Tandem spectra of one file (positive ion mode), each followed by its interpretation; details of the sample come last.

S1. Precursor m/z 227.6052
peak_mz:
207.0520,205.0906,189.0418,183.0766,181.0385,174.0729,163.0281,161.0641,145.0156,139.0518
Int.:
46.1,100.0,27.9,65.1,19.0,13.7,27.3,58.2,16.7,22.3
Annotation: No annotation. Retention time: 2.8 min.

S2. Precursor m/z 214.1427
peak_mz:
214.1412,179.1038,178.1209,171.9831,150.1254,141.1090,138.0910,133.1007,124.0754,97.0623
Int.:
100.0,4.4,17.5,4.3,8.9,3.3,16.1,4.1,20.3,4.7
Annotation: Main product ions: 178.1209 C11H16NO+, 138.0910 C8H12NO+, 124.0754 C7H10NO+. The ion is C11H20NO3+. Retention time: 2.7 min.
Possible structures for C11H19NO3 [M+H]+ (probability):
5% 3-hydroxy-3-methyl-1-(4-oxopentyl)piperidin-2-one, CC(=O)CCCN1CCCC(C)(O)C1=O
5% CC(O)C(O)CCc1cccn1CCO (in silico)
3% CC(C(=O)O)C1(O)CCN2CCCCC21
87% something else

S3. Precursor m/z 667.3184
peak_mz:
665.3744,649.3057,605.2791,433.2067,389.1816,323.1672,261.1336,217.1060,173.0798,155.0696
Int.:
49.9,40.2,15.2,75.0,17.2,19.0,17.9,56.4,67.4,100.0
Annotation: Main product ions: 649.3057 C30H49O15+, 433.2067 C20H33O10+, 323.1672 C14H27O8+, 217.1060 C10H17O5+, 173.0798 C8H13O4+, 155.0696 C8H11O3+. Ion C30H51O16+, likely [M+H]+ of C30H50O16; structure open. Likely class: Carboxylic acids and derivatives. Retention time: 4.3 min.
Possible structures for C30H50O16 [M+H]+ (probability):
15% O=C(O)CCCCC(=O)OCCOCCOC(=O)CCCCC(=O)OCCOCCOC(=O)CCCCC(=O)OCCOCCO (in silico)
85% something else

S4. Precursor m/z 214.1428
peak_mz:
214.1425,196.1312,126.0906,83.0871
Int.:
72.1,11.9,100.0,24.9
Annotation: Fragment formulas: 196.1312 C11H18NO2+, 126.0906 C7H12NO+, 83.0871 C6H11+. The ion is C11H20NO3+. Retention time: 2.9 min.

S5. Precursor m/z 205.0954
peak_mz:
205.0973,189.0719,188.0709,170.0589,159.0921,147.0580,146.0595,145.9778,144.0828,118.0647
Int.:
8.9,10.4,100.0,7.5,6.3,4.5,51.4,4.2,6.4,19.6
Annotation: Level 2: Tryptophan | C11H12N2O2 | [M+H]+ | NC(Cc1c[nH]c2ccccc12)C(=O)O Ambiguous: O=C(O)CNCc1c[nH]c2ccccc12 fits too. Class: Organoheterocyclic compounds / Indoles and derivatives. Retention time: 2.0 min.

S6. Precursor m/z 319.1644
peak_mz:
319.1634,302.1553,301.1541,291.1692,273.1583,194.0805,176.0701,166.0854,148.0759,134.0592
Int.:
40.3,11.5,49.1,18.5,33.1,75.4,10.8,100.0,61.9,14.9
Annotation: Peaks explained: 194.0805 C10H12NO3+, 166.0854 C9H12NO2+, 148.0759 C9H10NO+. Ion C17H23N2O4+, likely [M+H]+ of C17H22N2O4; structure open. Retention time: 3.5 min.

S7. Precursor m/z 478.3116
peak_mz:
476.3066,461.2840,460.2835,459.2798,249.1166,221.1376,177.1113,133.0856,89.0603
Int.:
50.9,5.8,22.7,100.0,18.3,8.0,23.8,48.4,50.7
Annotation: Unknown. Retention time: 2.9 min.

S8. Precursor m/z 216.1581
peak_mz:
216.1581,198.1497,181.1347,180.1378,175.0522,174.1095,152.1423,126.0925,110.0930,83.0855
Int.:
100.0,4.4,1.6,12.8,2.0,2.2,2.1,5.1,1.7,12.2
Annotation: The ion is C11H22NO3+. Retention time: 2.9 min.

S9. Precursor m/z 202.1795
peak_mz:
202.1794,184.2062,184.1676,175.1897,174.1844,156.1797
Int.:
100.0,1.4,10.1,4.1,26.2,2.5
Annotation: Ion C11H24NO2+, likely [M+H]+ of C11H23NO2; structure open. Retention time: 4.5 min.
Possible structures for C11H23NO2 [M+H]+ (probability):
18% CCCCCCCCN(C=O)CCO (in silico)
82% something else

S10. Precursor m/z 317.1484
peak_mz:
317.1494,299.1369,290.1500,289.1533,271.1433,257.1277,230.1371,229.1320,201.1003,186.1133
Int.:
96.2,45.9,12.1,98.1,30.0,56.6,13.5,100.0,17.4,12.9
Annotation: Ion C17H21N2O4+, likely [M+H]+ of C17H20N2O4; structure open. Likely class: Tetrapyrroles and derivatives. Retention time: 4.2 min.
Possible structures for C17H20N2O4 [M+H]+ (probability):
11% CCC1=C(C)C(=O)NC1=Cc1[nH]c(C=O)c(CCC(=O)O)c1C (in silico)
5% CCC1=C(C)C(=Cc2[nH]c(C=O)c(CCC(=O)O)c2C)NC1=O (in silico)
84% something else

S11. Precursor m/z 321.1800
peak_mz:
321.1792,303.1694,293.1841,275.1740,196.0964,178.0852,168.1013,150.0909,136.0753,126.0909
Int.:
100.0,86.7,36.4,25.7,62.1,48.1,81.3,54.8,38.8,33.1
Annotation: Ion C17H25N2O4+, likely [M+H]+ of C17H24N2O4; structure open. Retention time: 3.6 min.

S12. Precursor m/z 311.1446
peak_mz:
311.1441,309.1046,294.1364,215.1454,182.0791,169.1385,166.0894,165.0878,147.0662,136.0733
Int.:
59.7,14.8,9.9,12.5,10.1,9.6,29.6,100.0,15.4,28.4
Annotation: Unknown. Retention time: 2.2 min.

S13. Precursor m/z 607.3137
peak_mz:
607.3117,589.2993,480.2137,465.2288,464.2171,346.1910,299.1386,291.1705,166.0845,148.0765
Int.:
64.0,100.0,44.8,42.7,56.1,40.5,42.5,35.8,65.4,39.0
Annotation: Ion C33H43N4O7+, likely [M+H]+ of C33H42N4O7; structure open. Likely class: Tetrapyrroles and derivatives. Retention time: 4.4 min.

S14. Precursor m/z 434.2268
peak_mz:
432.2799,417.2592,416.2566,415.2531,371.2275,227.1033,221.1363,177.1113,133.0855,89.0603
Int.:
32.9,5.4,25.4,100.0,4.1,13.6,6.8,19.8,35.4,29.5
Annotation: Not annotated. Retention time: 2.8 min.

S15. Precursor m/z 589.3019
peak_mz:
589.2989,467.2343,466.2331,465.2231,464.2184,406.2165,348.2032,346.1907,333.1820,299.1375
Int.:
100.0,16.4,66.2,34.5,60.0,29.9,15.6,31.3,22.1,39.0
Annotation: Ion C33H41N4O6+, likely [M+H]+ of C33H40N4O6; structure open. Likely class: Tetrapyrroles and derivatives. Retention time: 4.3 min.
Possible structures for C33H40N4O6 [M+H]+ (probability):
12% CC=C1C(=CC2=NC(=Cc3[nH]c(CC4NC(=O)C(CC)=C4C)c(C)c3CCC(=O)O)C(CCC(=O)O)=C2C)NC(=O)C1C (in silico)
88% something else

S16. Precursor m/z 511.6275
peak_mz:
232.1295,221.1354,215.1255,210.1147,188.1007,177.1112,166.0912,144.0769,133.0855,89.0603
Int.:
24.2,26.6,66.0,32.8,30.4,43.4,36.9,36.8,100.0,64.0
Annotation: Unassigned. Retention time: 3.9 min.

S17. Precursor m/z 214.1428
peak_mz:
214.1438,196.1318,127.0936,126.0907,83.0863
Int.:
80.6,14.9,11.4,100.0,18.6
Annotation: Fragment formulas: 196.1318 C11H18NO2+, 126.0907 C7H12NO+, 83.0863 C6H11+. The ion is C11H20NO3+. Retention time: 2.9 min.

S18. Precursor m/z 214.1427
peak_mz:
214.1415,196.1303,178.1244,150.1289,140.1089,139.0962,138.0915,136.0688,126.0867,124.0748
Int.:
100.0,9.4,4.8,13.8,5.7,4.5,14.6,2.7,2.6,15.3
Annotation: Fragment formulas: 138.0915 C8H12NO+, 124.0748 C7H10NO+. Ion C11H20NO3+, likely [M+H]+ of C11H19NO3; structure open. Retention time: 2.7 min.

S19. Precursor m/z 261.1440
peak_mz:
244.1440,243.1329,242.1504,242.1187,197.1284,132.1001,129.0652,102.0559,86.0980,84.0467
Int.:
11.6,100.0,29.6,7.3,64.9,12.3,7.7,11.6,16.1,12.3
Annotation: Peaks explained: 243.1329 C11H19N2O4+, 197.1284 C10H17N2O2+, 132.1001 C6H14NO2+, 86.0980 C5H12N+. Ion C11H21N2O5+, likely [M+H]+ of C11H20N2O5; structure open. Likely class: Carboxylic acids and derivatives. Retention time: 1.3 min.
Possible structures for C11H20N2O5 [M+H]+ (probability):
17% Glu-Leu, CC(C)CC(NC(=O)C(N)CCC(=O)O)C(=O)O
14% glutamylisoleucine, CCC(C)C(NC(=O)C(N)CCC(=O)O)C(=O)O
5% gamma-Glutamylleucine, CC(C)CC(NC(=O)CCC(N)C(=O)O)C(=O)O
64% something else

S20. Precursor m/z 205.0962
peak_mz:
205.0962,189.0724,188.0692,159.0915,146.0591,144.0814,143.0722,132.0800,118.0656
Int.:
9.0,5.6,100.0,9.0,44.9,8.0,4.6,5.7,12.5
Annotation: Level 2: Tryptophan | C11H12N2O2 | [M+H]+ | NC(Cc1c[nH]c2ccccc12)C(=O)O Ambiguous: O=C(O)CNCc1c[nH]c2ccccc12 fits too. Class: Organoheterocyclic compounds / Indoles and derivatives. Retention time: 2.0 min.

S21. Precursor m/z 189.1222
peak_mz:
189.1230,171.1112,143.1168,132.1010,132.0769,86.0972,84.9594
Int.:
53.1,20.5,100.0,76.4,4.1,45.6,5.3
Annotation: Assigned ions: 143.1168 C7H15N2O+, 132.1010 C6H14NO2+. Ion C8H17N2O3+, likely [M+H]+ of C8H16N2O3; structure open. Likely class: Carboxylic acids and derivatives. Retention time: 1.2 min.
Possible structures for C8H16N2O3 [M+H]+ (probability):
14% Gly-Ile, CCC(C)C(NC(=O)CN)C(=O)O
7% Gly-Leu, CC(C)CC(NC(=O)CN)C(=O)O
79% something else

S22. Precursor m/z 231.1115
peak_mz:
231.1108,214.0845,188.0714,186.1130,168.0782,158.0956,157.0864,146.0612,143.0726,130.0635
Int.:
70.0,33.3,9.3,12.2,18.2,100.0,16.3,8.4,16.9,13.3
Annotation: Peaks explained: 214.0845 C13H12NO2+, 188.0714 C11H10NO2+, 158.0956 C11H12N+, 146.0612 C9H8NO+, 130.0635 C9H8N+. [M+H]+ of C13H14N2O2. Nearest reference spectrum Tetrahydroharman-3-carboxylic acid, CC1NC(C(=O)O)Cc2c1[nH]c1ccccc21; the fit is partial, so an isomer is as likely. Class: Harmala alkaloids. Retention time: 2.5 min.

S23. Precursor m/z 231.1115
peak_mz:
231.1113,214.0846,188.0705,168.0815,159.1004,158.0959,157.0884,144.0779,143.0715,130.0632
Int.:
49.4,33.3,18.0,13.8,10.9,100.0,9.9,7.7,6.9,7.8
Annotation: Main product ions: 214.0846 C13H12NO2+, 188.0705 C11H10NO2+, 158.0959 C11H12N+. Level 2: Tetrahydroharman-3-carboxylic acid | C13H14N2O2 | [M+H]+ | CC1NC(C(=O)O)Cc2c1[nH]c1ccccc21. (Alkaloids and derivatives / Harmala alkaloids). Retention time: 2.5 min.

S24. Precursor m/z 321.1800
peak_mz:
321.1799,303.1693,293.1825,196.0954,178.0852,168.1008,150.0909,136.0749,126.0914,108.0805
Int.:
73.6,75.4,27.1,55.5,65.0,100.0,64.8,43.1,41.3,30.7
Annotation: Fragment formulas: 303.1693 C17H23N2O3+, 168.1008 C9H14NO2+. Ion C17H25N2O4+, likely [M+H]+ of C17H24N2O4; structure open. Retention time: 3.6 min.

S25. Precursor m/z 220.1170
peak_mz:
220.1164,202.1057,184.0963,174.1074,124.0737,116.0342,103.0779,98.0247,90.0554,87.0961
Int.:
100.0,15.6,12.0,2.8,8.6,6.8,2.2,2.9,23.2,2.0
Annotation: Level 3: C9H17NO5 | [M+H]+ | pantothenic acid or isomer | CC(C)(CO)C(O)C(=O)NCCC(=O)O. Compound class: Organic oxygen compounds / Organooxygen compounds. Retention time: 1.4 min.

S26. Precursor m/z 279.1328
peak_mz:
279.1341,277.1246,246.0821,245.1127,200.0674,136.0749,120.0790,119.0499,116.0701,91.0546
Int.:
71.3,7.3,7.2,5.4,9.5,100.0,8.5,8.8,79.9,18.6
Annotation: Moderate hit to tyrosyl-proline, NC(Cc1ccc(O)cc1)C(=O)N1CCCC1C(=O)O; C14H18N2O4 as [M+H]+. The formula is firmer than the structure. Compound class: Organic acids and derivatives > Carboxylic acids and derivatives. Retention time: 2.0 min.

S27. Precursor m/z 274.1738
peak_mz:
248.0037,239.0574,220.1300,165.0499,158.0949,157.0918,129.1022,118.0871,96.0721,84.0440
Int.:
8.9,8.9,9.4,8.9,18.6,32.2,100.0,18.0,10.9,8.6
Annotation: Unknown. Retention time: 2.1 min.

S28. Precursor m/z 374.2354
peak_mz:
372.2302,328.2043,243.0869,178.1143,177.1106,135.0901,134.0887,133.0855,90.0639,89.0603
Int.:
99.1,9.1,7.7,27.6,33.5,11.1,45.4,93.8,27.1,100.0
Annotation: No annotation. Retention time: 2.7 min.

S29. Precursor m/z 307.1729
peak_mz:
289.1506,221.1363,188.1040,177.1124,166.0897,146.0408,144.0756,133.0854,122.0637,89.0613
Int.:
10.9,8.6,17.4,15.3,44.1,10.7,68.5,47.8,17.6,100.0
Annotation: Unassigned. Retention time: 3.1 min.

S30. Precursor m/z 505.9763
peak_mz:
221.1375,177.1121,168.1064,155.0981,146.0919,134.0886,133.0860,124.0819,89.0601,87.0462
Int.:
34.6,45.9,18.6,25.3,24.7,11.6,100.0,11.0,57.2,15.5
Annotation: Unknown. Retention time: 3.9 min.

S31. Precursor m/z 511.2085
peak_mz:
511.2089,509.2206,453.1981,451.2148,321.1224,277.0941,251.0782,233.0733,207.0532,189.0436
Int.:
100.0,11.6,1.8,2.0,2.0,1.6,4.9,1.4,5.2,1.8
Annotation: No confident match or formula. Retention time: 2.9 min.

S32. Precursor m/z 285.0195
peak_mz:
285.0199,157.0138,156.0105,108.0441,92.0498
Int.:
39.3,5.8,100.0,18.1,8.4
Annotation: [M+H]+ of C10H9ClN4O2S: Sulfachloropyridazine, Nc1ccc(S(=O)(=O)Nc2ccc(Cl)nn2)cc1. Likely class: Benzene and substituted derivatives. Retention time: 3.0 min.
Possible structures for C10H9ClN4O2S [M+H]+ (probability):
91% Sulfachloropyridazine, Nc1ccc(S(=O)(=O)Nc2ccc(Cl)nn2)cc1
4% Sulfaclozine, Nc1ccc(S(=O)(=O)Nc2cncc(Cl)n2)cc1
5% something else

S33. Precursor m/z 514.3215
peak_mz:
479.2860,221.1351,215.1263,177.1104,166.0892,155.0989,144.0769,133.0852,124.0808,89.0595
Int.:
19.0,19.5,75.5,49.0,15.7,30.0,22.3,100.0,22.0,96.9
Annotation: Fragment formulas: 215.1263 C11H19O4+, 177.1104 C8H17O4+, 133.0852 C6H13O3+, 89.0595 C4H9O2+. Ion C23H48NO11+, likely [M+NH4]+ of C23H44O11; structure open. Retention time: 3.9 min.
Possible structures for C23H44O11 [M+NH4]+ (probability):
18% O=C(O)CCCCCCCC(=O)OCCOCCOCCOCCOCCOCCOCCO (in silico)
82% something else

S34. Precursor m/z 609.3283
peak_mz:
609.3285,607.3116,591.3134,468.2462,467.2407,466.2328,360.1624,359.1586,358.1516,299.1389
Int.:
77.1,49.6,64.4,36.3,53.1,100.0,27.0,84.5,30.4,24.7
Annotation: Main product ions: 591.3134 C33H43N4O6+, 468.2462 C26H34N3O5+, 467.2407 C28H35O6+, 299.1389 C17H19N2O3+. Ion C33H45N4O7+, likely [M+H]+ of C33H44N4O7; structure open. Likely class: Tetrapyrroles and derivatives. Retention time: 3.7 min.

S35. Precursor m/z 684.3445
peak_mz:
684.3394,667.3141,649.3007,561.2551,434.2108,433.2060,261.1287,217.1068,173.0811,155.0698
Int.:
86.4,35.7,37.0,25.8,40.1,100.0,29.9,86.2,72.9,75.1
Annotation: Peaks explained: 667.3141 C30H51O16+, 649.3007 C30H49O15+, 433.2060 C20H33O10+, 217.1068 C10H17O5+, 173.0811 C8H13O4+, 155.0698 C8H11O3+. Ion C30H54NO16+, likely [M+NH4]+ of C30H50O16; structure open. Likely class: Carboxylic acids and derivatives. Retention time: 4.3 min.
Possible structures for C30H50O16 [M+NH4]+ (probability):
16% O=C(O)CCCCC(=O)OCCOCCOC(=O)CCCCC(=O)OCCOCCOC(=O)CCCCC(=O)OCCOCCO (in silico)
84% something else

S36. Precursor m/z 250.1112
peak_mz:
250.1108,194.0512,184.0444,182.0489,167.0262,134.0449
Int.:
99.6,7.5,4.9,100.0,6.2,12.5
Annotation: Ion C11H16N5S+, likely [M+H]+ of C11H15N5S; structure open. Likely class: Imidazopyrimidines. Retention time: 4.2 min.
Possible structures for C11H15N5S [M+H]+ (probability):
34% N-(3-methylbut-2-enyl)-2-methylsulfanyl-7H-purin-6-amine, CSc1nc(NCC=C(C)C)c2[nH]cnc2n1
66% something else

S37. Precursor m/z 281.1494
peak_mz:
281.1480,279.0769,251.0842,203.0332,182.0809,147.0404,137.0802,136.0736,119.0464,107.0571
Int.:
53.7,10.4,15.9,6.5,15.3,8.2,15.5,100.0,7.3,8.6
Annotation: Ion C14H21N2O4+, likely [M+H]+ of C14H20N2O4; structure open. Likely class: Carboxylic acids and derivatives. Retention time: 1.8 min.
Possible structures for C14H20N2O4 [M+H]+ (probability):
11% Tyrosyl-Valine, CC(C)C(NC(=O)C(N)Cc1ccc(O)cc1)C(=O)O
9% CCCC(NC(=O)C(N)Cc1ccc(O)cc1)C(=O)O (in silico)
80% something else

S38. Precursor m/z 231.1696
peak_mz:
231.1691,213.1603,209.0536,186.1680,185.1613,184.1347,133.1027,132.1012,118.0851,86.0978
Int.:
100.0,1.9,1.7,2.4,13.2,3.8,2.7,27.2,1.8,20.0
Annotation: Ion C11H23N2O3+, likely [M+H]+ of C11H22N2O3; structure open. Likely class: Carboxylic acids and derivatives. Retention time: 2.1 min.

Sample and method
Species: Homo sapiens
Acquired on: maXis
Preparation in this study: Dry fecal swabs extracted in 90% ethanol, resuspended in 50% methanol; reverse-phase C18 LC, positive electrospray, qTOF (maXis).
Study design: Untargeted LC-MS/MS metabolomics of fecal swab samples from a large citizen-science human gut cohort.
Clinical group: healthy
Extract: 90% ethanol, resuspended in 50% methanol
Material: feces
Project: AmericanGut3K dataset
Tags: Fecal
